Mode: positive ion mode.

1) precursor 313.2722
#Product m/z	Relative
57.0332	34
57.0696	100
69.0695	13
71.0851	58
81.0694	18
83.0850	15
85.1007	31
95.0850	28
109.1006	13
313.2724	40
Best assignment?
Composition C19H37O3+; not identified further. Class: Glycerolipids. Retention 808 s.
Assigned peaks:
57.0332 C3H5O+
57.0696 C4H9+
69.0695 C5H9+
71.0851 C5H11+
81.0694 C6H9+
83.0850 C6H11+
85.1007 C6H13+
95.0850 C7H11+
109.1006 C8H13+
313.2724 C19H37O3+ (precursor)

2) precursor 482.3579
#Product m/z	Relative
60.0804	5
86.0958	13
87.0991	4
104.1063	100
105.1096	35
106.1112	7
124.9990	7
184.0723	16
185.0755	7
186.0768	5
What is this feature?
Lipid LPC O-16:0 (C24H52NO6P, [M+H]+), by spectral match. Belongs to ether lysophosphatidylcholine. Retention 808 s.
Assigned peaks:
60.0804 C3H10N+
86.0958 C5H12N+
104.1063 C5H14NO+
124.9990 C2H6O4P+
184.0723 C5H15NO4P+

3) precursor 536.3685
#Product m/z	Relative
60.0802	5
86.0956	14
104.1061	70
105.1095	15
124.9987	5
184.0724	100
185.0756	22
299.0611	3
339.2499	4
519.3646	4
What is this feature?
Level 3: LPC 19:1 | C27H54NO7P | [M+H]+. The chain is known only by its carbons and double bonds. Retention 809 s.
Assigned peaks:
60.0802 C3H10N+
86.0956 C5H12N+
104.1061 C5H14NO+
124.9987 C2H6O4P+
184.0724 C5H15NO4P+
339.2499 C20H35O4+ loss of C7H20NO3P

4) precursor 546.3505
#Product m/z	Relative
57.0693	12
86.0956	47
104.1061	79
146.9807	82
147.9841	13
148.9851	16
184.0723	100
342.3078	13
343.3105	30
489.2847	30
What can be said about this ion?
Composition C26H54NNaO7P+; not identified further. Class: Glycerophospholipids. Retention 810 s.
Assigned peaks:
57.0693 C4H9+
86.0956 C5H12N+
104.1061 C5H14NO+
146.9807 C2H5NaO4P+

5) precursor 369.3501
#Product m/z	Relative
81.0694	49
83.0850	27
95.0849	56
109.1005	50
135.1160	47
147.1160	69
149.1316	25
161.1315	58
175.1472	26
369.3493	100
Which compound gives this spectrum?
Composition C27H45+; not identified further. Class: Steroids and steroid derivatives. Retention 810 s.
Assigned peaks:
81.0694 C6H9+
83.0850 C6H11+
95.0849 C7H11+
109.1005 C8H13+
135.1160 C10H15+
147.1160 C11H15+
149.1316 C11H17+
161.1315 C12H17+
175.1472 C13H19+ loss of C14H26
369.3493 C27H45+ (precursor)

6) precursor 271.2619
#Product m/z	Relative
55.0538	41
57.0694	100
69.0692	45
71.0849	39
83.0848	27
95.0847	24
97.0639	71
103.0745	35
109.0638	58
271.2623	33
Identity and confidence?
Ion C17H35O2+, likely [M+H]+ of C17H34O2; structure open. Class: Fatty Acyls. Retention 811 s.
Assigned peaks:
55.0538 C4H7+
57.0694 C4H9+
69.0692 C5H9+
71.0849 C5H11+
83.0848 C6H11+ loss of C11H24O2
95.0847 C7H11+ loss of C10H24O2
97.0639 C6H9O+ loss of C11H26O
103.0745 C5H11O2+ loss of C12H24
271.2623 C17H35O2+ (precursor)

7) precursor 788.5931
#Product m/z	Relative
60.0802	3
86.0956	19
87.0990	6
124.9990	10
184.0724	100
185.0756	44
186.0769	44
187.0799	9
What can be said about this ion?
No confident match or formula. Retention 815 s.

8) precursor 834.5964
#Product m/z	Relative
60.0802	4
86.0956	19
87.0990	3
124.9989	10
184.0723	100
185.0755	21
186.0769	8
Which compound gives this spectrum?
Fragments are those of a phosphatidylcholine. Mass fits PC 40:6, C48H84NO8P, as [M+H]+. Retention 815 s.
Assigned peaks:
60.0802 C3H10N+
86.0956 C5H12N+
124.9989 C2H6O4P+
184.0723 C5H15NO4P+

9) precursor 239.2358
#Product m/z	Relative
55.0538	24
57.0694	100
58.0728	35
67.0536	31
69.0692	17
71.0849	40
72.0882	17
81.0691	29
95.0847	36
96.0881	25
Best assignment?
The ion is best explained as C16H31O+. Retention 818 s.
Assigned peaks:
55.0538 C4H7+ loss of C12H24O
57.0694 C4H9+ loss of C12H22O
67.0536 C5H7+ loss of C11H24O
69.0692 C5H9+ loss of C11H22O
71.0849 C5H11+ loss of C11H20O
81.0691 C6H9+ loss of C10H22O
95.0847 C7H11+ loss of C9H20O

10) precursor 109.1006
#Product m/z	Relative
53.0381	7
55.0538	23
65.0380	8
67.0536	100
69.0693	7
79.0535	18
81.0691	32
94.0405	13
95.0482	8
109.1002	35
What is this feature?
Composition C8H13+; not identified further. Retention 818 s.
Assigned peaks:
53.0381 C4H5+ loss of C4H8
55.0538 C4H7+ loss of C4H6
65.0380 C5H5+ loss of C3H8
67.0536 C5H7+ loss of C3H6
69.0693 C5H9+ loss of C3H4
79.0535 C6H7+ loss of C2H6
81.0691 C6H9+ loss of C2H4
109.1002 C8H13+ (precursor)

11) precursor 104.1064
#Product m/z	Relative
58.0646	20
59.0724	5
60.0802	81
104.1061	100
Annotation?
Composition C5H14NO+; not identified further. Class: Organonitrogen compounds. May be an in-source fragment. Retention 818 s.
Assigned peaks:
58.0646 C3H8N+ loss of C2H6O
60.0802 C3H10N+ loss of C2H4O
104.1061 C5H14NO+ (precursor)

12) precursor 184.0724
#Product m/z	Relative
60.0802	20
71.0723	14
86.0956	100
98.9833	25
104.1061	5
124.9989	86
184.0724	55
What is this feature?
Composition C5H15NO4P+; not identified further. May be an in-source fragment. Retention 819 s.
Assigned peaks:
60.0802 C3H10N+ loss of C2H5O4P
86.0956 C5H12N+ loss of H3PO4
98.9833 H4O4P+ loss of C5H11N
104.1061 C5H14NO+ loss of HPO3
124.9989 C2H6O4P+ loss of C3H9N
184.0724 C5H15NO4P+ (precursor)

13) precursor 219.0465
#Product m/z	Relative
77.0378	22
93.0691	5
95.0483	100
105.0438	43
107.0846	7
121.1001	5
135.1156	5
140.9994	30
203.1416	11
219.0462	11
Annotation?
Diphenylsulfone, O=S(=O)(c1ccccc1)c1ccccc1; C12H10O2S, [M+H]+. No standard was run. Class: Benzene and substituted derivatives. Retention 821 s.
Assigned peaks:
77.0378 C6H5+ phenyl
95.0483 C6H7O+ loss of C6H4OS
140.9994 C6H5O2S+ from *S(=O)(=O)c1ccccc1
219.0462 C12H11O2S+ (precursor)
Structure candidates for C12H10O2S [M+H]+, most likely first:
Diphenylsulfone, O=S(=O)(c1ccccc1)c1ccccc1 0.94
other 0.06

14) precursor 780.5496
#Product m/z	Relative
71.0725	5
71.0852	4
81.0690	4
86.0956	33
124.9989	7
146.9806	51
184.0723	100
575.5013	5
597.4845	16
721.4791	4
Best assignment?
Composition C42H80NNaO8P+; not identified further. Class: Glycerophospholipids. Retention 822 s.
Assigned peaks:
71.0852 C5H11+
81.0690 C6H9+
86.0956 C5H12N+
146.9806 C2H5NaO4P+
597.4845 C39H65O4+ loss of C3H15NNaO4P

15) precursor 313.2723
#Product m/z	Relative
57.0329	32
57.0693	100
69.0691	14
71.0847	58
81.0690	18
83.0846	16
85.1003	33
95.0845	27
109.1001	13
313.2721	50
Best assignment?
Composition C19H37O3+; not identified further. Class: Glycerolipids. Retention 822 s.
Assigned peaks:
57.0329 C3H5O+
57.0693 C4H9+
69.0691 C5H9+
71.0847 C5H11+
81.0690 C6H9+
83.0846 C6H11+
85.1003 C6H13+
95.0845 C7H11+
109.1001 C8H13+
313.2721 C19H37O3+ (precursor)

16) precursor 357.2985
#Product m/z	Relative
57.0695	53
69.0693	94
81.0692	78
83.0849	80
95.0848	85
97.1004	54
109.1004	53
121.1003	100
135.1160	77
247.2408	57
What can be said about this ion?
[M+H]+ of MG 18:1, C21H40O4. Retention 823 s.
Assigned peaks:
57.0695 C4H9+
69.0693 C5H9+
81.0692 C6H9+
83.0849 C6H11+
95.0848 C7H11+
97.1004 C7H13+
109.1004 C8H13+
121.1003 C9H13+
135.1160 C10H15+
247.2408 C18H31+ loss of C3H10O4

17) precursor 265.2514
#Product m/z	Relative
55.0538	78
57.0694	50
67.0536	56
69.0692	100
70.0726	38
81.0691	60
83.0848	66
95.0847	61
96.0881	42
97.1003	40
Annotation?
Composition C18H33O+; not identified further. Retention 824 s.
Assigned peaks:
55.0538 C4H7+
57.0694 C4H9+
67.0536 C5H7+ loss of C13H26O
69.0692 C5H9+ loss of C13H24O
81.0691 C6H9+ loss of C12H24O
83.0848 C6H11+ loss of C12H22O
95.0847 C7H11+ loss of C11H22O
97.1003 C7H13+ loss of C11H20O

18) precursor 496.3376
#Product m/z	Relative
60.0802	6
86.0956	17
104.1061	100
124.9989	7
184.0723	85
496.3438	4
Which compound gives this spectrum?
lysophosphatidylcholine; LPC 16:0; C24H50NO7P; [M+H]+. Retention 824 s.
Assigned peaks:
60.0802 C3H10N+
86.0956 C5H12N+
104.1061 C5H14NO+
124.9989 C2H6O4P+
184.0723 C5H15NO4P+

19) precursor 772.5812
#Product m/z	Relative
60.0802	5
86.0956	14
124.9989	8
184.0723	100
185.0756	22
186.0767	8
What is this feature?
Composition C43H83NO8P+; not identified further. Class: Glycerophospholipids. Retention 824 s.
Assigned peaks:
60.0802 C3H10N+
86.0956 C5H12N+
124.9989 C2H6O4P+
184.0723 C5H15NO4P+

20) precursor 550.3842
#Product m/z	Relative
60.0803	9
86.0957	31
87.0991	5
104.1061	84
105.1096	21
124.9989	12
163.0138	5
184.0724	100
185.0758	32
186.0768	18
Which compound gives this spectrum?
Level 3: LPC 20:1 | C28H56NO7P | [M+H]+. Double-bond position and branching are not determined. Retention 825 s.
Assigned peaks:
60.0803 C3H10N+
86.0957 C5H12N+
104.1061 C5H14NO+
124.9989 C2H6O4P+
163.0138 C5H8O4P+
184.0724 C5H15NO4P+

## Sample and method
Source: Homo sapiens
MS platform: Orbitrap Fusion Lumos
Preparation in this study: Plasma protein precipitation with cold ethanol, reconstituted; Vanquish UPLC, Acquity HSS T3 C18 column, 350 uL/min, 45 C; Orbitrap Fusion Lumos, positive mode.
Method: C18 HSS T3, positive mode
Extract: cold ethanol protein precipitation
Material: plasma (NIST SRM 1950)
Dataset: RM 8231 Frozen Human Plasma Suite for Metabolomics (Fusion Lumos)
